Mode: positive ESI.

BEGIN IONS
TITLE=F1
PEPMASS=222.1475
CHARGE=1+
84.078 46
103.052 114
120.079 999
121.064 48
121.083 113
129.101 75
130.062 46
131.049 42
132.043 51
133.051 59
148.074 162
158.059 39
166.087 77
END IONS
Composition C13H20NO2+; not identified further. This ion alone may not settle the call. (p = 0.93). Retention time: 40 s.

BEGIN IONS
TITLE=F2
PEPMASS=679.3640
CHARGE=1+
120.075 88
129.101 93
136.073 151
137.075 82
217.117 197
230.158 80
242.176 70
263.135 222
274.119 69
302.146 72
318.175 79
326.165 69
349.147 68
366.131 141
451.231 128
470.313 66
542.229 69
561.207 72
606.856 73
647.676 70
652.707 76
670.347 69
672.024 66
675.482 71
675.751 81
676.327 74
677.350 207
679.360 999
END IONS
Ion C39H45F2N8O+; neutral C39H44F2N8O, RDBE 21; structure open. Retention time: 248 s.

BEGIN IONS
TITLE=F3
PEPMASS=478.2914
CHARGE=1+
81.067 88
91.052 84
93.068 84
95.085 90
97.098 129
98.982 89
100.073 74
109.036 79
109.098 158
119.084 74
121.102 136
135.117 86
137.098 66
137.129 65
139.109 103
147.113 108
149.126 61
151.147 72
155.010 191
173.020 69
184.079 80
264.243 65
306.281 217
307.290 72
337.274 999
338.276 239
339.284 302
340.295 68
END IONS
Composition C23H45NO7P+; not identified further. (p = 0.99). Retention time: 388 s.

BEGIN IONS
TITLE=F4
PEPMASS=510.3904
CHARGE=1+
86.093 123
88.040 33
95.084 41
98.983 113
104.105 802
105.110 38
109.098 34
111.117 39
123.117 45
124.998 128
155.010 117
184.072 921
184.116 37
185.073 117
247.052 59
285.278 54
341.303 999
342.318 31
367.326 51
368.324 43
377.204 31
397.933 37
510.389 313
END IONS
Ion C26H57NO6P+, likely [M+H]+ of C26H56NO6P; structure open. Likely class: Glycerophospholipids. (p = 0.95). Retention time: 452 s.

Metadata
Organism or sample type: Homo sapiens
Mass spectrometer: maXis
Sample metadata: clinical group: cystic fibrosis; extract: ethyl acetate and methanol; method: Bruker maXis Impact II, C18 reversed-phase LC-MS/MS; material: sputum
Data set: Longitudinal CF Sputum Samples
Tags: Cystic Fibrosis
Accession: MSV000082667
